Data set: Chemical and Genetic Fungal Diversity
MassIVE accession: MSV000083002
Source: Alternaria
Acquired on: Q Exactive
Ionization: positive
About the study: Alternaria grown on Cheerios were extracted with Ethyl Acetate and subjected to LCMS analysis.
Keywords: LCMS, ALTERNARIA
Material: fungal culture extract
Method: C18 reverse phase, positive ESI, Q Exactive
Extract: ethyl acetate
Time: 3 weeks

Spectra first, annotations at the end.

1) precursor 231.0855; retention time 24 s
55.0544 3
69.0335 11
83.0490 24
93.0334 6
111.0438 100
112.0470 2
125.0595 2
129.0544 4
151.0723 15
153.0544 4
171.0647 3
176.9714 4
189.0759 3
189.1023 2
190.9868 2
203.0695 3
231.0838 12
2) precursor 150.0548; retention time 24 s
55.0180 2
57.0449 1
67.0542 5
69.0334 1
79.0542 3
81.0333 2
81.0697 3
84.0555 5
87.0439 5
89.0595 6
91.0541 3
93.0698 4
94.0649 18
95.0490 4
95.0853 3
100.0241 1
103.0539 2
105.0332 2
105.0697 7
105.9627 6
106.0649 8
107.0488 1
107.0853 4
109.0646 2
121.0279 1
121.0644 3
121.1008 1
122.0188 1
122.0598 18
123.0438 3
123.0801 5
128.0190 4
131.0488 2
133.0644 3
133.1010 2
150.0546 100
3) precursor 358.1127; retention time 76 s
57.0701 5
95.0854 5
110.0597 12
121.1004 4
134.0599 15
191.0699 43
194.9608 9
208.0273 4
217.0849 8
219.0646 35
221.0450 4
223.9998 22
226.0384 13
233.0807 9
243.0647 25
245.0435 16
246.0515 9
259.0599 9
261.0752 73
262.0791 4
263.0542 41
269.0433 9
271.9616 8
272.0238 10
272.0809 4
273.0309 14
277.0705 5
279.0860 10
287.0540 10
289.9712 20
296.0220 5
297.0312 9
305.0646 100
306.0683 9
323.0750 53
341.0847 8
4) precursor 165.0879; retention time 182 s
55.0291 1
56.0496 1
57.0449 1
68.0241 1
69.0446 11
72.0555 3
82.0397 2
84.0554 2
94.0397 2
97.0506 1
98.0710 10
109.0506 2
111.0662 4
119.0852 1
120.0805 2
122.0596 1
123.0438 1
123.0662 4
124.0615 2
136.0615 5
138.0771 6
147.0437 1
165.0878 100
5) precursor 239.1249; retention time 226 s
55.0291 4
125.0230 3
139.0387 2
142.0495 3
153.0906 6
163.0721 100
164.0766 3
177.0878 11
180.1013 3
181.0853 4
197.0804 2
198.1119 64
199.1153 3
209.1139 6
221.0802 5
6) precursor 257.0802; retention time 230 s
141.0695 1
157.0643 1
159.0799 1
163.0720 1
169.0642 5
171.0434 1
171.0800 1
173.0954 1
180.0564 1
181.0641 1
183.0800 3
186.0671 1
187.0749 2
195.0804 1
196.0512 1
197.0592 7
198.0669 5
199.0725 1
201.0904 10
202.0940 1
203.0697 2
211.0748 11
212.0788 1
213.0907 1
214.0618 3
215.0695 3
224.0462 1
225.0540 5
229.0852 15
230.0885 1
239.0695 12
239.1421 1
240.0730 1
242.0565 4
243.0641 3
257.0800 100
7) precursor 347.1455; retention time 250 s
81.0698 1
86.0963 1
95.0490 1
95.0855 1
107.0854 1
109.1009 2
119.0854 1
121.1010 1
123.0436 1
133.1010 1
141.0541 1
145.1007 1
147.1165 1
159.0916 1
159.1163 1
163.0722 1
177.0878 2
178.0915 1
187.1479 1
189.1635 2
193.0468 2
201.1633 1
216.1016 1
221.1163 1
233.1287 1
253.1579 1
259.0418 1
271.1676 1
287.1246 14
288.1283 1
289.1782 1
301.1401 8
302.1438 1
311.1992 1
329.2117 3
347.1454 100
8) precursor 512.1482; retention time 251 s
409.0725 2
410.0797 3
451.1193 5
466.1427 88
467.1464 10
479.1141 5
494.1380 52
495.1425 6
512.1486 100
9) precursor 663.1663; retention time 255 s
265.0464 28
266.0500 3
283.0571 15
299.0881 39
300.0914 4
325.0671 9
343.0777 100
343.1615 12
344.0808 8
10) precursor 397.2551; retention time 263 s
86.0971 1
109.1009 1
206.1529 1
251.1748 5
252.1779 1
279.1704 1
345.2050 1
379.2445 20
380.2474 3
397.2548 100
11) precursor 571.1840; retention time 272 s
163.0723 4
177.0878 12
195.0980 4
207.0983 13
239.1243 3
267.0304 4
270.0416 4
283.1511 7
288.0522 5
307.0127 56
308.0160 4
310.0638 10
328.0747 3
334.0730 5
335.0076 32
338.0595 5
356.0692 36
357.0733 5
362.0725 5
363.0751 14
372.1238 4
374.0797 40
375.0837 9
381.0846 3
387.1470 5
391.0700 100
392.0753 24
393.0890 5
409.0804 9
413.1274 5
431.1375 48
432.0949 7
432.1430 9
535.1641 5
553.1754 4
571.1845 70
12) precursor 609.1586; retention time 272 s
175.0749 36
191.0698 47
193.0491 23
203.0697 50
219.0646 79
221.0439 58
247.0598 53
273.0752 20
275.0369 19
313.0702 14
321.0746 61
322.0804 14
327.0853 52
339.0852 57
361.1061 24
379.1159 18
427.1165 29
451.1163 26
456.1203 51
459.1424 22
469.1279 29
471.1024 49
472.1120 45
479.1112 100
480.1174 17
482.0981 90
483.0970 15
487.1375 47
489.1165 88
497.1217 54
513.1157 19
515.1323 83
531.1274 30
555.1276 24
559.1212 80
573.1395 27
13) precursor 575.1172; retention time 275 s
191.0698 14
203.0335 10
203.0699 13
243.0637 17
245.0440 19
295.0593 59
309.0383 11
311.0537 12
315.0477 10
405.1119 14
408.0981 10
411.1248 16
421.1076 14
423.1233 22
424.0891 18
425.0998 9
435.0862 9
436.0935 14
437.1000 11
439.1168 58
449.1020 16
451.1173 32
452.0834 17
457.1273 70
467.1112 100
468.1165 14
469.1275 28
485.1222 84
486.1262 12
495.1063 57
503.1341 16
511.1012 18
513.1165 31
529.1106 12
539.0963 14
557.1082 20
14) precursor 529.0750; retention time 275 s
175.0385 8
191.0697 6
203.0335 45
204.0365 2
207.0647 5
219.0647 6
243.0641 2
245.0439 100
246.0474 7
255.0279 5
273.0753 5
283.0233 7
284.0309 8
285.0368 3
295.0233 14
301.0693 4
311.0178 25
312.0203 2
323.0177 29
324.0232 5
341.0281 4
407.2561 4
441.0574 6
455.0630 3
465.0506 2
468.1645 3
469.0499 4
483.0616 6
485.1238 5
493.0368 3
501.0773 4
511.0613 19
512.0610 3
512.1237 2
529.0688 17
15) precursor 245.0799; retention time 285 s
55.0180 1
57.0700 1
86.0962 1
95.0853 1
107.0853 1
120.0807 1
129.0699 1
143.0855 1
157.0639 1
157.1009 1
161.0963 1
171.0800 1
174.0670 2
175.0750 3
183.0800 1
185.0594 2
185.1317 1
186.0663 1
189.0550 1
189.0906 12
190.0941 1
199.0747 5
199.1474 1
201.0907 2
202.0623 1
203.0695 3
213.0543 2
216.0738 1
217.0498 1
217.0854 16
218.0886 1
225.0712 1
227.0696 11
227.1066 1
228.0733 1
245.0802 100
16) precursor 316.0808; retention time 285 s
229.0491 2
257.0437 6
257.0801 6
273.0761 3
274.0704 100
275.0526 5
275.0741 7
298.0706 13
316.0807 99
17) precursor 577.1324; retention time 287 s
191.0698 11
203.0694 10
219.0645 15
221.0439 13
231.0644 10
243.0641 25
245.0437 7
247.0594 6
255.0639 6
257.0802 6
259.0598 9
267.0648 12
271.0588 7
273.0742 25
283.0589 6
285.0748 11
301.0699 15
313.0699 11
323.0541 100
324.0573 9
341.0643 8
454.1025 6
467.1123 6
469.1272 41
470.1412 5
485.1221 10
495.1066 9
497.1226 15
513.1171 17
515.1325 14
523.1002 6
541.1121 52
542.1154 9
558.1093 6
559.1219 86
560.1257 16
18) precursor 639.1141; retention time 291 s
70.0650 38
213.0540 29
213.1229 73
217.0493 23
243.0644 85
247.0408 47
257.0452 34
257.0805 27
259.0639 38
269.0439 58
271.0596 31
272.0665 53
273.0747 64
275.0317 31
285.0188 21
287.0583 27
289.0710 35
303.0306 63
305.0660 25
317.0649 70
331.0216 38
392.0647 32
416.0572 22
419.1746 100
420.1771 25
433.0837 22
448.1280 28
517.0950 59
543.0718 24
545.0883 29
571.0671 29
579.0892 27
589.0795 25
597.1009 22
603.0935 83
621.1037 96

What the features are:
1 (231.0855): C10H15O6+; most likely C10H14O6 as [M+H]+. No structure assigned.
Peak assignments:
231.0838: precursor
111.0438: C6H7O2+
93.0334: C6H5O+
83.0490: C5H7O+
69.0335: C4H5O+
Candidates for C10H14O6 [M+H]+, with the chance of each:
0.26 CC(=O)OC1COC2C(OC(C)=O)COC12
0.07 CC(=O)OCC1OC(O)C=CC1OC(C)=O
0.07 CC(=O)OC1CC2OCC(O2)C1OC(C)=O
0.06 CC(=O)OC1CC(OC(C)=O)C2OCC1O2
0.03 CC(=O)OC1COC2COC1C2OC(C)=O
0.51 other
2 (150.0548): Ion formula C8H8NO2+; adduct and structure open. (p = 0.91).
Peak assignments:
150.0546: precursor
123.0438: C7H7O2+ (loss of HCN)
122.0598: C7H8NO+ (loss of CO)
121.0279: C7H5O2+ (loss of CH3N)
107.0488: C7H7O+ (loss of HNCO)
106.0649: C7H8N+ (loss of CO2)
105.0332: C7H5O+ (loss of CH3NO)
95.0490: C6H7O+ (loss of C2HNO)
94.0649: C6H8N+ (loss of C2O2)
91.0541: C7H7+ (loss of CHNO2)
81.0333: C5H5O+ (loss of C3H3NO)
79.0542: C6H7+ (loss of C2HNO2)
69.0334: C4H5O+ (loss of C4H3NO)
67.0542: C5H7+ (loss of C3HNO2)
55.0180: C3H3O+ (loss of C5H5NO)
3 (358.1127): C15H20NO9+; most likely C15H16O9 as [M+NH4]+. No structure assigned.
Peak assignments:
323.0750: C15H15O8+ (loss of H2O + NH3)
305.0646: C15H13O7+ (loss of 2 H2O + NH3)
287.0540: C15H11O6+ (loss of H9NO3)
279.0860: C14H15O6+ (loss of CH5NO3)
277.0705: C14H13O6+ (loss of CH7NO3)
269.0433: C15H9O5+ (loss of H11NO4)
263.0542: C13H11O6+ (loss of C2H9NO3)
261.0752: C14H13O5+ (loss of CH7NO4)
259.0599: C14H11O5+ (loss of CH9NO4)
245.0435: C13H9O5+
243.0647: C14H11O4+
233.0807: C13H13O4+
219.0646: C12H11O4+
217.0849: C13H13O3+
191.0699: C11H11O3+
121.1004: C9H13+
95.0854: C7H11+
57.0701: C4H9+
4 (165.0879): Ion formula C6H9N6+; adduct and structure open. May be an in-source fragment. (p = 0.98).
Peak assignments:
165.0878: precursor
138.0771: C5H8N5+ (loss of HCN)
136.0615: C5H6N5+ (loss of CH3N)
123.0662: C5H7N4+ (loss of CH2N2)
111.0662: C4H7N4+ (loss of C2H2N2)
109.0506: C4H5N4+ (loss of C2H4N2)
98.0710: C4H8N3+ (loss of C2HN3)
94.0397: C4H4N3+ (loss of C2H5N3)
84.0554: C3H6N3+ (loss of C3H3N3)
82.0397: C3H4N3+ (loss of C3H5N3)
69.0446: C3H5N2+ (loss of C3H4N4)
57.0449: C2H5N2+
56.0496: C3H6N+
55.0291: C2H3N2+
5 (239.1249): Ion formula C11H20NaO4+; adduct and structure open. Another ion of the same compound would help confirm this. (p = 0.91).
Peak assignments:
209.1139: C10H18NaO3+ (loss of CH2O)
177.0878: C9H14NaO2+ (loss of C2H6O2)
163.0721: C8H12NaO2+ (loss of C3H8O2)
153.0906: C9H13O2+ (loss of C2H7NaO2)
6 (257.0802): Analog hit: Altenuene | COc1cc(O)c2c(c1)C1=CC(O)C(O)CC1(C)OC2=O | [M+H-H2O]+ | delta -18.0106 | -H2O. (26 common, 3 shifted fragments) Ion formula C15H13O4+. The scaffold is a hypothesis.
Peak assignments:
257.0800: precursor
242.0565: C14H10O4+•
239.0695: C15H11O3+ (loss of H2O)
229.0852: C14H13O3+ (loss of CO)
225.0540: C14H9O3+ (loss of CH4O)
215.0695: C13H11O3+ (loss of C2H2O)
214.0618: C13H10O3+•
213.0907: C14H13O2+ (loss of CO2)
211.0748: C14H11O2+ (loss of CH2O2)
201.0904: C13H13O2+ (loss of C2O2)
198.0669: C13H10O2+•
197.0592: C13H9O2+ (loss of C2H4O2)
195.0804: C14H11O+ (loss of CH2O3)
187.0749: C12H11O2+ (loss of C3H2O2)
183.0800: C13H11O+ (loss of C2H2O3)
181.0641: C13H9O+ (loss of C2H4O3)
171.0800: C12H11O+ (loss of C3H2O3)
171.0434: C11H7O2+ (loss of C4H6O2)
169.0642: C12H9O+ (loss of C3H4O3)
159.0799: C11H11O+ (loss of C4H2O3)
157.0643: C11H9O+
141.0695: C11H9+
7 (347.1455): C17H24NaO6+; most likely C17H24O6 as [M+Na]+. No structure assigned. (p = 0.98).
Peak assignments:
347.1454: precursor
301.1401: C16H22NaO4+ (loss of CH2O2)
287.1246: C15H20NaO4+ (loss of C2H4O2)
221.1163: C13H17O3+
201.1633: C15H21+
193.0468: C8H10NaO4+
189.1635: C14H21+
187.1479: C14H19+
177.0878: C9H14NaO2+
163.0722: C8H12NaO2+
159.1163: C12H15+
147.1165: C11H15+
145.1007: C11H13+
141.0541: C7H9O3+
133.1010: C10H13+
123.0436: C7H7O2+
121.1010: C9H13+
119.0854: C9H11+
109.1009: C8H13+
107.0854: C8H11+
95.0855: C7H11+
95.0490: C6H7O+
81.0698: C6H9+
8 (512.1482): Level 4: C23H20F2N7O5+.
Peak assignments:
512.1486: precursor
494.1380: C23H18F2N7O4+ (loss of H2O)
466.1427: C22H18F2N7O3+ (loss of CH2O2)
9 (663.1663): Ion formula C32H32NaO14+; adduct and structure open. (p = 0.98).
Peak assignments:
343.0777: C16H16NaO7+
325.0671: C16H14NaO6+
299.0881: C15H16NaO5+
283.0571: C14H12NaO5+
265.0464: C14H10NaO4+
10 (397.2551): C20H38NaO6+; most likely C20H38O6 as [M+Na]+. No structure assigned. (p = 0.90).
Peak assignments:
397.2548: precursor
379.2445: C20H36NaO5+ (loss of H2O)
11 (571.1840): Formula C28H23FN8O5 ([M+H]+), rings plus double bonds: 21. No structure assigned.
Peak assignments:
571.1845: precursor
535.1641: C28H20FN8O3+ (loss of 2 H2O)
431.1375: C21H16FN8O2+
334.0730: C17H9FN5O2+
288.0522: C12H7FN5O3+
207.0983: C8H11N6O+
177.0878: C7H9N6+
163.0723: C6H7N6+
12 (609.1586): Tentative composition C31H29O13+. (p = 0.90).
Peak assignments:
573.1395: C31H25O11+ (loss of 2 H2O)
559.1212: C30H23O11+ (loss of CH6O2)
555.1276: C31H23O10+ (loss of 3 H2O)
531.1274: C29H23O10+ (loss of C2H6O3)
515.1323: C29H23O9+ (loss of C2H6O4)
513.1157: C29H21O9+ (loss of C2H8O4)
497.1217: C29H21O8+
489.1165: C27H21O9+
487.1375: C28H23O8+
482.0981: C28H18O8+•
479.1112: C29H19O7+
469.1279: C28H21O7+
459.1424: C27H23O7+
456.1203: C27H20O7+•
451.1163: C28H19O6+
427.1165: C26H19O6+
379.1159: C22H19O6+
361.1061: C22H17O5+
339.0852: C19H15O6+
327.0853: C18H15O6+
321.0746: C19H13O5+
313.0702: C17H13O6+
273.0752: C15H13O5+
247.0598: C13H11O5+
221.0439: C11H9O5+
219.0646: C12H11O4+
203.0697: C12H11O3+
193.0491: C10H9O4+
191.0698: C11H11O3+
175.0749: C11H11O2+
13 (575.1172): C30H23O12+; most likely C30H22O12 as [M+H]+. No structure assigned.
Peak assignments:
557.1082: C30H21O11+ (loss of H2O)
539.0963: C30H19O10+ (loss of 2 H2O)
529.1106: C29H21O10+ (loss of CH2O2)
513.1165: C29H21O9+ (loss of CH2O3)
511.1012: C29H19O9+ (loss of CH2O2 + H2O)
503.1341: C28H23O9+ (loss of C2O3)
495.1063: C29H19O8+ (loss of CH4O4)
485.1222: C28H21O8+ (loss of C2H2O4)
469.1275: C28H21O7+
467.1112: C28H19O7+
457.1273: C27H21O7+
451.1173: C28H19O6+
449.1020: C28H17O6+
439.1168: C27H19O6+
437.1000: C27H17O6+
436.0935: C27H16O6+•
435.0862: C27H15O6+
425.0998: C26H17O6+
408.0981: C26H16O5+•
405.1119: C27H17O4+
311.0537: C17H11O6+
309.0383: C17H9O6+
295.0593: C17H11O5+
245.0440: C13H9O5+
243.0637: C14H11O4+
203.0699: C12H11O3+
203.0335: C11H7O4+
191.0698: C11H11O3+
14 (529.0750): C28H17O11+; most likely C28H16O11 as [M+H]+. No structure assigned.
Peak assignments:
341.0281: C17H9O8+
245.0439: C13H9O5+
203.0335: C11H7O4+
175.0385: C10H7O3+
15 (245.0799): C14H13O4+; most likely C14H12O4 as [M+H]+. No structure assigned.
Peak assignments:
245.0802: precursor
227.0696: C14H11O3+ (loss of H2O)
217.0854: C13H13O3+ (loss of CO)
213.0543: C13H9O3+ (loss of CH4O)
203.0695: C12H11O3+ (loss of C2H2O)
201.0907: C13H13O2+ (loss of CO2)
199.0747: C13H11O2+ (loss of CH2O2)
189.0906: C12H13O2+ (loss of C2O2)
189.0550: C11H9O3+ (loss of C3H4O)
185.0594: C12H9O2+ (loss of C2H4O2)
175.0750: C11H11O2+ (loss of C3H2O2)
174.0670: C11H10O2+•
171.0800: C12H11O+ (loss of C2H2O3)
161.0963: C11H13O+ (loss of C3O3)
157.1009: C12H13+ (loss of C2O4)
157.0639: C11H9O+ (loss of C3H4O3)
143.0855: C11H11+
129.0699: C10H9+
55.0180: C3H3O+
16 (316.0808): Tentative composition C16H14NO6+.
Peak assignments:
316.0807: precursor
298.0706: C16H12NO5+ (loss of H2O)
274.0704: C14H12NO5+ (loss of C2H2O)
257.0801: C15H13O4+ (loss of CHNO2)
257.0437: C14H9O5+ (loss of C2H5NO)
17 (577.1324): Ion formula C30H25O12+; adduct and structure open. (p = 0.99).
Peak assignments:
559.1219: C30H23O11+ (loss of H2O)
541.1121: C30H21O10+ (loss of 2 H2O)
523.1002: C30H19O9+ (loss of 3 H2O)
515.1325: C29H23O9+ (loss of CH2O3)
513.1171: C29H21O9+ (loss of CH2O2 + H2O)
497.1226: C29H21O8+ (loss of CH4O4)
495.1066: C29H19O8+ (loss of CH6O4)
485.1221: C28H21O8+ (loss of C2H4O4)
469.1272: C28H21O7+
467.1123: C28H19O7+
341.0643: C18H13O7+
323.0541: C18H11O6+
313.0699: C17H13O6+
301.0699: C16H13O6+
285.0748: C16H13O5+
283.0589: C16H11O5+
273.0742: C15H13O5+
271.0588: C15H11O5+
267.0648: C16H11O4+
259.0598: C14H11O5+
257.0802: C15H13O4+
255.0639: C15H11O4+
247.0594: C13H11O5+
245.0437: C13H9O5+
243.0641: C14H11O4+
231.0644: C13H11O4+
221.0439: C11H9O5+
219.0645: C12H11O4+
203.0694: C12H11O3+
191.0698: C11H11O3+
18 (639.1141): Ion C25H31BrF3N2O9+; neutral C25H30BrF3N2O9, RDBE 10; structure open.
Peak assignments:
621.1037: C25H29BrF3N2O8+ (loss of H2O)
603.0935: C25H27BrF3N2O7+ (loss of 2 H2O)
589.0795: C24H25BrF3N2O7+ (loss of CH6O2)
579.0892: C23H28BrF2NO9+•
571.0671: C24H23BrF3N2O6+ (loss of CH8O3)
545.0883: C23H25BrF3N2O5+ (loss of C2H6O4)
543.0718: C23H23BrF3N2O5+ (loss of C2H8O4)
416.0572: C17H13F3NO8+
273.0747: C15H13O5+
272.0665: C15H12O5+•
269.0439: C15H9O5+
247.0408: C10H9F2O5+
243.0644: C14H11O4+
213.1229: C10H17N2O3+
213.0540: C13H9O3+
70.0650: C4H8N+
